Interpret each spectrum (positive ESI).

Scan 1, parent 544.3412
strong (over 40%)	544.337 [precursor]
medium (10 to 40%)	485.264 [C23H43NaO7P+ (loss of C3H9N)]
weak (up to 10%)	146.980,339.287,486.265,71.083,86.096 [C5H12N+],97.064,71.071
What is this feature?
C26H52NNaO7P+; most likely C26H52NO7P as [M+Na]+. No structure assigned. Class: Glycerophospholipids. Estimated probability 0.96. RT 3.6 min.

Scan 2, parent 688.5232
strong (over 40%)	89.060 [C4H9O2+],133.085 [C6H13O3+]
medium (10 to 40%)	688.520 [precursor],213.217,221.138 [C10H21O5+],177.114 [C11H15NO+•],503.307,322.073,71.086 [C5H11+],672.494,85.102,83.088,179.128 [C8H19O4+],266.168
What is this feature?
Ion formula C34H74NO12+; adduct and structure open. Class: Organooxygen compounds. Estimated probability 1.00. RT 3.4 min.

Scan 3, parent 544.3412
strong (over 40%)	485.262 [C23H43NaO7P+ (loss of C3H9N)],146.982 [C2H5NaO4P+]
medium (10 to 40%)	339.288 [C21H39O3+],544.336 [precursor],86.096 [C5H12N+]
weak (up to 10%)	486.269,79.056,184.072,124.048
Annotation?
C26H52NNaO7P+; most likely C26H52NO7P as [M+Na]+. No structure assigned. Class: Glycerophospholipids. Estimated probability 0.97. RT 3.6 min.

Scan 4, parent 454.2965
strong (over 40%)	313.275
medium (10 to 40%)	62.060 [C2H8NO+],314.277
weak (up to 10%)	282.279 [C18H36NO+ (loss of C3H9O6P)],155.010 [C3H8O5P+],198.051 [C5H13NO5P+],95.086 [C7H11+],71.086,69.070
What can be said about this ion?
Lipid: LPE 16:0 (C21H44NO7P, [M+H]+). RT 3.7 min.

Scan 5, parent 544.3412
strong (over 40%)	544.341 [precursor],184.074 [C5H15NO4P+]
medium (10 to 40%)	104.107 [C5H14NO+]
weak (up to 10%)	86.096 [C5H12N+],526.335,185.078,71.072,383.242,89.058,60.078,517.126
What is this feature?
LPC 20:4, C28H50NO7P, [M+H]+; lysophosphatidylcholine by its class-specific fragments. RT 3.3 min.

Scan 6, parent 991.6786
strong (over 40%)	991.672 [precursor]
medium (10 to 40%)	496.339
weak (up to 10%)	104.106 [C5H14NO+],184.074 [C12H10NO+],599.442,497.341,510.358,258.111 [C15H16NO3+]
What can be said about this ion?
Ion formula C48H101N2O14P2+; adduct and structure open. Class: Glycerophospholipids. Estimated probability 0.99. RT 3.6 min.

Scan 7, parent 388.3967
strong (over 40%)	388.394 [precursor],91.054 [C7H7+],296.332 [C20H42N+ (loss of C7H8)]
weak (up to 10%)	297.333,92.059
Annotation?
N-Benzyldimethylstearyl ammonium, CCCCCCCCCCCCCCCCCC[N+](C)(C)Cc1ccccc1 or a close isomer (C27H50N, [M]+). Class: Benzene and substituted derivatives. Estimated probability 0.96. RT 3.7 min.
Possible structures for C27H50N [M]+ (probability): N-Benzyldimethylstearyl ammonium, CCCCCCCCCCCCCCCCCC[N+](C)(C)Cc1ccccc1 96%; not listed 4%

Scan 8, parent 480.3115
strong (over 40%)	339.290 [C21H39O3+ (loss of C2H8NO4P)]
medium (10 to 40%)	62.060 [C2H8NO+],340.290,81.069 [C6H9+],163.114,308.292,265.252 [C18H33O+],107.085 [C8H11+],95.083,121.101 [C9H13+]
weak (up to 10%)	247.242 [C18H31+],83.084,93.068,195.140
Annotation?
Fragments are those of a lysophosphatidylethanolamine. Mass fits LPE 18:1, C23H46NO7P, as [M+H]+. The chain is known only by its carbons and double bonds. RT 3.8 min.

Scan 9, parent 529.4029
strong (over 40%)	529.400 [precursor]
medium (10 to 40%)	184.073 [C9H12O4+•],104.107 [C5H14NO+]
weak (up to 10%)	511.388 [C32H51N2O3+ (loss of H2O)],346.330 [C20H44NO3+ (loss of C12H9NO)],86.095,124.998,512.394
Best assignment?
Precursor ion composition C32H53N2O4+; no structure assigned. RT 3.7 min.

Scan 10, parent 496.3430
strong (over 40%)	496.339 [precursor],104.106 [C5H14NO+]
medium (10 to 40%)	184.073 [C5H15NO4P+]
weak (up to 10%)	478.328 [C24H49NO6P+ (loss of H2O)],479.332,105.106,124.997
Identity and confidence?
Fragments are those of a lysophosphatidylcholine. Mass fits LPC 16:0, C24H50NO7P, as [M+H]+. The spectrum gives chain length, not branching or attachment site. RT 3.8 min.

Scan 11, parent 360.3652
strong (over 40%)	91.054 [C7H7+],268.299 [C18H38N+ (loss of C7H8)],360.362 [precursor]
weak (up to 10%)	269.302,324.360,189.127,72.081,63.023
Best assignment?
Cetalkonium, CCCCCCCCCCCCCCCC[N+](C)(C)Cc1ccccc1 or a close isomer (C25H46N, [M]+). Class: Benzene and substituted derivatives. Estimated probability 0.95. RT 3.3 min.
Possible structures for C25H46N [M]+ (probability): Cetalkonium, CCCCCCCCCCCCCCCC[N+](C)(C)Cc1ccccc1 95%; not listed 5%

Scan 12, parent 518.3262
strong (over 40%)	518.324 [precursor],184.073 [C5H15NO4P+]
medium (10 to 40%)	104.106 [C5H14NO+],500.314 [C26H47NO6P+ (loss of H2O)]
weak (up to 10%)	135.078,501.309,437.233
What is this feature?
[M+H]+ of LPC 18:3, C26H48NO7P (rule-based lipid annotation). RT 3.2 min.

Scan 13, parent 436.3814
strong (over 40%)	383.331 [C27H43O+ (loss of 2 H2O + NH3)]
medium (10 to 40%)	365.319 [C27H41+ (loss of H9NO3)],384.335
weak (up to 10%)	436.377 [precursor],135.116 [C10H15+],255.211,257.223,309.253,142.077,83.085 [C6H11+],111.117 [C8H15+],163.147 [C12H19+],299.235,245.191
What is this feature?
Ion formula C27H50NO3+; adduct and structure open. Class: Steroids and steroid derivatives. Estimated probability 1.00. RT 2.7 min.

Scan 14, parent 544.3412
strong (over 40%)	104.107 [C5H14NO+],485.264 [C23H43NaO7P+ (loss of C3H9N)]
medium (10 to 40%)	544.337 [precursor],146.984 [C4H4O4P+],86.097 [C5H12N+],486.265
weak (up to 10%)	339.291,105.111,441.241
Best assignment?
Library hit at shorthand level: LPC 18:1 | C26H52NO7P | [M+Na]+. Compound class: lysophosphatidylcholine. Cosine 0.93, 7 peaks. RT 3.8 min.

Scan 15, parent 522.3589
strong (over 40%)	522.356 [precursor]
medium (10 to 40%)	104.107 [C5H14NO+],184.073 [C5H15NO4P+]
weak (up to 10%)	105.109,504.344 [C26H51NO6P+ (loss of H2O)],463.202,272.322,264.151
What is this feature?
Fragments are those of a lysophosphatidylcholine. Mass fits LPC 18:1, C26H52NO7P, as [M+H]+. The chain is known only by its carbons and double bonds. RT 3.9 min.

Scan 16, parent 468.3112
strong (over 40%)	327.288 [C20H39O3+ (loss of C2H8NO4P)]
medium (10 to 40%)	155.008,62.058
weak (up to 10%)	71.085 [C5H11+],296.290,85.101 [C6H13+],328.288,95.082,142.025 [C2H9NO4P+],116.079,271.261
Identity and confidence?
Fragments are those of a lysophosphatidylethanolamine. Mass fits LPE 17:0, C22H46NO7P, as [M+H]+. The spectrum gives chain length, not branching or attachment site. RT 4.0 min.

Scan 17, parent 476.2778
strong (over 40%)	476.275 [precursor],433.232 [C19H39NaO7P+ (loss of C2H5N)]
medium (10 to 40%)	415.220 [C19H37NaO6P+ (loss of C2H7NO)]
weak (up to 10%)	434.234,313.275,176.991,81.071,120.965,458.262 [C21H42NNaO6P+ (loss of H2O)]
Which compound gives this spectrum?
LPE 16:0, C21H44NO7P, [M+Na]+ (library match). Class: lysophosphatidylethanolamine. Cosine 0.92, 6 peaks. RT 3.7 min.

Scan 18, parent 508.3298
strong (over 40%)	251.163 [C15H23O3+],73.065 [C4H9O+],135.080 [C9H11O+],209.118 [C12H17O3+]
medium (10 to 40%)	173.094
weak (up to 10%)	176.113,90.093,252.163,210.119,136.081,117.089,282.177,432.276,127.075 [C7H11O2+]
What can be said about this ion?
C28H46NO7+; most likely C28H42O7 as [M+NH4]+. No structure assigned. Class: Benzene and substituted derivatives. Estimated probability 0.97. RT 2.8 min.
Possible structures for C28H42O7 [M+NH4]+ (probability): COCC(C)OCC(O)COc1ccc(C(C)(C)c2ccc(OCC(O)COC(C)C)cc2)cc1 (in silico) 16%; not listed 84%

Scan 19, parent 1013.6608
strong (over 40%)	1013.654 [precursor],518.322,104.107 [C5H14NO+]
weak (up to 10%)	519.324,459.248
Identity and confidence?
Ion formula C48H100N2NaO14P2+; adduct and structure open. Class: Glycerophospholipids. Estimated probability 0.99. RT 3.6 min.

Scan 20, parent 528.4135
strong (over 40%)	89.060 [C4H9O2+],133.085 [C6H13O3+]
medium (10 to 40%)	177.112 [C8H17O4+],371.219,99.080 [C6H11O+]
weak (up to 10%)	87.045,165.086,388.248,97.099,328.206,239.149 [C10H23O6+],90.061,327.205,511.386
What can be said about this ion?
C26H58NO9+; most likely C26H54O9 as [M+NH4]+. No structure assigned. Class: Organooxygen compounds. Estimated probability 0.97. RT 3.0 min.
Possible structures for C26H54O9 [M+NH4]+ (probability): CCCCCCCCCCOCCOCCOCCOCCOCCOCCOCCOCCO 9%; CCCCCCC(CCC)OCCOCCOCCOCCOCCOCCOCCOCCO 7%; CCCCCCCCC(C)OCCOCCOCCOCCOCCOCCOCCOCCO (in silico) 4%; not listed 80%

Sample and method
MS platform: 6560 Q-TOF LC/MS
Study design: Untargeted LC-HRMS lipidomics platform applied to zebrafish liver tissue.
Sample: run type: pooled QC
Study: Lipidomics of zebrafish liver tissues
